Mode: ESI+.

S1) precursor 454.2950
- STRONG (> 25 %): 282.2802 [C18H36NO+ loss of C3H9O6P] 313.2750 [C19H37O3+ loss of C2H8NO4P]
- WEAK (≤ 25 %): 95.0878 98.9858 109.1017 124.0156 155.0107 [C3H8O5P+] 173.0229 239.2356 257.2460 283.2829 314.2791 315.2826
Result: LPE 16:0, C21H44NO7P, [M+H]+; lysophosphatidylethanolamine by its class-specific fragments. The spectrum gives chain length, not branching or attachment site. Retention 6.6 min.

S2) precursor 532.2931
- STRONG (> 25 %): 126.0217 [C2H8NO3S+] 208.0645 [C7H14NO4S+] 227.1439 [C16H19O+] 317.2252 [C24H29+] 335.2366 [C24H31O+ loss of C2H15NO7S] 353.2470 [C24H33O2+ loss of C2H13NO6S] 460.2533 [C26H38NO4S+ loss of H8O4]
- WEAK (≤ 25 %): 145.1008 [C11H13+] 157.1006 [C12H13+] 159.1167 [C12H15+] 173.1317 [C13H17+] 175.1126 [C12H15O+] 183.1179 [C14H15+] 185.1305 197.1319 [C15H17+] 199.1474 [C15H19+] 209.1318 [C16H17+] 211.1475 [C16H19+] 213.1611 223.1472 [C17H19+] 225.1647 [C17H21+] 235.1476 [C18H19+] 241.1599 [C17H21O+] 243.1736 [C17H23O+] 249.1637 [C19H21+] 251.1804 [C19H23+] 253.1580 [C18H21O+] 261.1626 [C20H21+] 279.1758 293.1896 293.2254 307.2422 [C23H31+] 318.2308 336.2398 461.2583 478.2623 [C26H40NO5S+ loss of 3 H2O]
Result: Ion C26H46NO8S+, likely [M+H]+ of C26H45NO8S; structure open. Class: Steroids and steroid derivatives. Retention 3.9 min.
Candidates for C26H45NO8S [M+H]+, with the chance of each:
CC(CCC(=O)NCCS(=O)(=O)O)C1CCC2(O)C3C(O)CC4CC(O)CC(O)C4(C)C3CCC12C (0.04)
CC(CCC(=O)NCCS(=O)(=O)O)C1CCC2C3C(O)C(O)C4CC(O)CCC4(C)C3CC(O)C12C (in silico) (0.03)
CC(CCC(=O)NCCS(=O)(=O)O)C1CCC2C3C(O)CC4CC(O)CC(O)C4(C)C3CC(O)C12C (in silico) (0.03)
other (0.90)

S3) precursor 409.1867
- STRONG (> 25 %): 146.0607 [C9H8NO+] 188.0707 [C11H10NO2+]
- WEAK (≤ 25 %): 119.0799 129.1033 [C6H13N2O+] 132.0840 143.0657 144.0801 [C10H10N+] 151.9847 159.0944 170.0575 174.1359 184.0779 189.0826 205.0975 [C11H13N2O2+] 206.1013 296.9859
Result: The ion is C22H25N4O4+. Class: Indoles and derivatives. Retention 2.3 min.
Candidates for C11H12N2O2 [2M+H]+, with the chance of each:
Tryptophan, NC(Cc1c[nH]c2ccccc12)C(=O)O (0.30)
other (0.70)

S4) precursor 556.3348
- STRONG (> 25 %): 109.1012 [C8H13+] 126.0229 [C2H8NO3S+] 133.1022 [C10H13+] 145.1034 [C8H17S+] 147.1173 [C11H15+] 159.1186 161.1347 [C9H21S+] 173.1347 [C10H21S+] 175.1505 [C10H23S+] 185.1343 187.1516 [C11H23S+] 199.1504 [C12H23S+] 211.1500 251.1835 253.1970 269.1935 [C16H29OS+] 349.2911 367.3043 [C23H43OS+ loss of C6H7NO6] 377.2880 395.2982 502.3094 504.3217
- WEAK (≤ 25 %): 171.1185 201.1646 [C15H21+] 213.1654 [C16H21+] 215.1791 [C16H23+] 225.1646 [C17H21+] 239.1825 [C15H27S+] 241.1997 [C15H29S+] 255.2150 [C16H31S+] 267.2122 270.2002 271.2075 378.2907 379.3064 [C20H43O6+ loss of C9H7NOS] 396.2996
Result: The ion is C29H50NO7S+. Class: Steroids and steroid derivatives. Retention 4.9 min.

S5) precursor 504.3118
- STRONG (> 25 %): 107.0868 [C8H11+] 184.0712 363.2917 [C23H39O3+ loss of C2H8NO4P] 364.2959
- WEAK (≤ 25 %): 77.0389 [C6H5+] 81.0308 91.0543 [C7H7+] 93.0708 [C7H9+] 95.0863 [C7H11+] 97.0862 98.9848 [H4O4P+] 99.0812 [C6H11O+] 104.0822 104.1070 [C5H14NO+] 109.1056 117.0654 119.0910 121.0869 [C5H13O3+] 121.1043 133.1030 136.1227 145.1031 163.1473 [C12H19+] 173.0187 175.1447 176.1517 178.1170 191.1462 191.1809 [C14H23+] 203.1802 [C15H23+] 205.1241 [C13H17O2+] 208.1638 289.2492 332.2994 333.3146 [C23H41O+ loss of C2H6NO6P] 467.1780
Result: The ion is C25H47NO7P+. Class: Glycerophospholipids. Retention 6.6 min.

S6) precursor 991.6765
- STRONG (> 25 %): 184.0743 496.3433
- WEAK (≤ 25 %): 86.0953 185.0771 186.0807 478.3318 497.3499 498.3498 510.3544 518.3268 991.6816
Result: The ion is C48H101N2O14P2+. Class: Glycerophospholipids. Retention 6.6 min.

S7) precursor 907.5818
- STRONG (> 25 %): 184.0747 313.2761 454.2958
- WEAK (≤ 25 %): 86.0811 115.0526 171.0469 198.0505 216.0675 282.2732 314.2778 328.1981 339.2938 364.1641 [C12H32NO7P2+] 393.2479 415.2770 436.2853 437.2878 439.2986 454.2242 455.2980 478.1205 484.2531 509.2736 519.3293 546.3353 [C24H54NO8P2+] 568.3370 592.3391 [C25H56NO10P2+] 606.3894 631.1608
Result: The ion is C42H89N2O14P2+. Class: Glycerophospholipids. Retention 6.6 min.

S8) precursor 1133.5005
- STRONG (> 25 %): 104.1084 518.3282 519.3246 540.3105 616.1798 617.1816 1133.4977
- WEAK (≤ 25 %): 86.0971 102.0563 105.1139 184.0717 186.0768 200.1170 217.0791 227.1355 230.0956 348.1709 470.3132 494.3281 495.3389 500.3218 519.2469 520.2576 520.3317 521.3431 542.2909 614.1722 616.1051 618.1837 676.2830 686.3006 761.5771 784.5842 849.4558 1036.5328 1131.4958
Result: No annotation. Retention 6.2 min.

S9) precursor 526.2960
- STRONG (> 25 %): 105.0690 [C8H9+] 119.0851 [C9H11+] 145.1014 [C11H13+] 354.2808 [C24H36NO+ loss of C3H9O6P] 385.2747 [C25H37O3+ loss of C2H8NO4P]
- WEAK (≤ 25 %): 91.0546 [C7H7+] 93.0688 [C7H9+] 95.0854 [C7H11+] 98.9838 [H4O4P+] 107.0845 [C8H11+] 109.1038 117.0693 [C9H9+] 121.1020 [C9H13+] 129.0679 131.0851 [C10H11+] 133.1000 [C10H13+] 135.1164 [C10H15+] 143.0834 147.1164 [C11H15+] 155.0862 [C12H11+] 157.0999 159.1150 169.1007 [C13H13+] 171.1203 173.0253 173.1322 [C13H17+] 175.1521 183.1170 [C14H15+] 184.0737 185.1311 [C14H17+] 187.1525 213.1674 216.0638 386.2757 387.2818 481.2311
Result: The ion is C27H45NO7P+. Class: Glycerophospholipids. Retention 6.4 min.

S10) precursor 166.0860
- STRONG (> 25 %): 103.0538 [C8H7+ loss of CH5NO2]
- WEAK (≤ 25 %): 77.0407 91.0537 [C7H7+ loss of C2H5NO2] 92.0597 93.0678 102.0453 102.9879 104.0546 118.0647 [C8H8N+ loss of CH4O2] 120.0810 [C8H10N+ loss of CH2O2] 121.0840
Result: Tentative: Phenylalanine (C9H11NO2, [M+H]+), NC(Cc1ccccc1)C(=O)O, or a close isomer. Compound class: Carboxylic acids and derivatives. Retention 1.0 min.

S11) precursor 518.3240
- STRONG (> 25 %): 104.1071 [C5H14NO+] 184.0743 459.2513 [C21H41NaO7P+ loss of C3H9N]
- WEAK (≤ 25 %): 86.0961 [C5H12N+] 105.1124 124.9989 146.9841 [C4H4O4P+] 162.9479 184.0402 216.9813 240.1077 313.2754 [C19H37O3+] 314.2693 415.2225 459.1957 460.2531 461.2487
Result: The ion is C24H50NNaO7P+. Class: Glycerophospholipids. Retention 6.7 min.

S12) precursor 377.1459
- STRONG (> 25 %): 172.0852 198.0629 216.0778 [C11H10N3O2+ loss of C6H11NO4] 243.0871
- WEAK (≤ 25 %): 129.1014 130.0598 164.0546 167.0605 173.0894 174.0957 190.0825 198.0191 198.1009 199.0698 200.0848 201.0873 217.0813 224.0726 229.0815 244.0871 [C16H10N3+ loss of CH11NO6] 245.0642 254.1006 289.1469 297.0278 316.1371 359.1320
Result: C17H20N4O6, [M+H]+: Riboflavin or an isomer (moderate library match). Cc1cc2nc3c(=O)[nH]c(=O)nc-3n(CC(O)C(O)C(O)CO)c2cc1C. (Organoheterocyclic compounds > Pteridines and derivatives). Retention 3.2 min.

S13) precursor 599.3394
- STRONG (> 25 %): 141.1015 [C7H13N2O+] 169.0973 [C8H13N2O2+] 203.1399 [C9H19N2O3+] 282.1793 326.1706 [C15H24N3O5+] 371.2296
- WEAK (≤ 25 %): 86.0959 [C5H12N+] 110.0713 113.1074 129.1029 133.0605 156.1084 157.1311 170.1020 171.1010 183.1126 [C9H15N2O2+] 185.1260 186.1185 201.1241 [C9H17N2O3+] 202.1245 204.1432 229.1228 [C15H17O2+] 254.1832 [C8H24N5O4+] 255.1672 255.1922 269.1900 274.1757 283.1855 284.1263 308.1620 327.1837 372.2208 380.1921 383.1552 397.2095 [C18H29N4O6+] 398.2069 [C17H28N5O6+]
Result: Ion C27H47N6O9+, likely [M+H]+ of C27H46N6O9; structure open. Class: Polypeptides. Retention 3.7 min.

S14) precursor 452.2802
- STRONG (> 25 %): 311.2605 [C19H35O3+ loss of C2H8NO4P]
- WEAK (≤ 25 %): 93.0592 97.0981 109.1019 [C8H13+] 111.1164 [C8H15+] 119.0892 123.1169 [C9H15+] 125.1028 136.1213 137.1295 140.0693 140.1075 [C8H14NO+] 155.0081 184.0715 216.0658 219.2120 [C16H27+] 228.9893 272.9774 280.2625 [C18H34NO+ loss of C3H9O6P] 282.2908 311.2231 [C18H31O4+ loss of C3H12NO3P] 312.2605
Result: The ion is C21H43NO7P+. Class: Glycerophospholipids. Retention 6.2 min.

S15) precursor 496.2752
- STRONG (> 25 %): 126.0220 [C2H8NO3S+]
- WEAK (≤ 25 %): 91.0537 [C7H7+] 95.0860 [C7H11+] 105.0684 109.1013 [C8H13+] 119.0857 [C9H11+] 121.1004 [C9H13+] 131.0846 [C10H11+] 133.0997 135.1167 [C10H15+] 143.0846 [C11H11+] 145.1021 [C11H13+] 147.1169 [C11H15+] 157.1023 [C12H13+] 159.1195 [C9H19S+] 161.1317 [C12H17+] 163.1104 175.1132 [C12H15O+] 177.1305 [C9H21OS+] 185.1317 [C14H17+] 187.1494 [C14H19+] 189.1287 [C13H17O+] 199.1472 [C15H19+] 208.0635 [C7H14NO4S+] 209.1332 [C16H17+] 211.1450 213.1647 [C16H21+] 225.1656 227.1425 [C16H19O+] 239.1791 [C18H23+] 241.1590 [C17H21O+] 317.2267 [C24H29+ loss of C2H13NO6S] 319.2447 335.2398 337.2550 355.2638
Result: The ion is C26H42NO6S+. Class: Steroids and steroid derivatives. Retention 4.3 min.

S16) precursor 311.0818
- STRONG (> 25 %): 108.0448 [C6H6NO+] 156.0766 [C6H10N3O2+ loss of C6H5NO2S]
- WEAK (≤ 25 %): 80.0524 84.0302 89.0682 92.0507 [C6H6N+] 93.0536 98.0398 108.0686 110.0594 [C6H8NO+] 111.0180 123.9651 124.0515 [C5H6N3O+ loss of C7H9NO3S] 127.0497 [C5H7N2O2+ loss of C7H8N2O2S] 140.0376 141.0542 [C7H9O3+ loss of C5H6N4OS] 154.0187 154.0622 [C6H8N3O2+ loss of C6H7NO2S] 155.0698 [C8H11O3+ loss of C4H4N4OS] 156.0106 [C6H6NO2S+ loss of C6H9N3O2] 157.0128 157.0421 [C6H9N2OS+ loss of C6H6N2O3] 160.0519 163.0742 164.0956 165.0722 172.0531 172.0726 173.0550 [C6H9N2O4+ loss of C6H6N2S] 183.0754 197.1313 201.0725 218.0290 230.0714 235.9864 245.1032 [C12H13N4O2+ loss of H2O2S]
Result: Level 3: C12H14N4O4S | [M+H]+ | Sulfadimethoxine or isomer | COc1cc(NS(=O)(=O)c2ccc(N)cc2)nc(OC)n1 Could also be Sulfadoxine (COc1ncnc(NS(=O)(=O)c2ccc(N)cc2)c1OC). Compound class: Benzenoids / Benzene and substituted derivatives. Retention 4.3 min.

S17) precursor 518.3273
- STRONG (> 25 %): 104.1079 [C5H14NO+] 184.0736
- WEAK (≤ 25 %): 86.0969 [C5H12N+] 105.1110 124.9999 [C2H6O4P+] 146.9815 163.0163 166.0594 185.0771 311.2581 [C19H35O3+] 312.2576 457.2315 458.2340
Result: The ion is C26H49NO7P+. Class: Glycerophospholipids. Retention 6.2 min.

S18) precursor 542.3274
- STRONG (> 25 %): 184.0745
- WEAK (≤ 25 %): 104.1073 [C5H14NO+] 125.0009 129.0549 146.9869 149.0011 185.0785 258.1027 481.2354 482.2404
Result: The ion is C28H49NO7P+. Class: Glycerophospholipids. Retention 6.2 min.

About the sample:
Source: Mus musculus
Mass spectrometer: maXis
Study design: Blood samples from antibiotic-treated mice were profiled by mass spectrometry.
Sample metadata: method: maXis qTOF; material: blood
Dataset: Antibiotic Mice blood 2.11.19
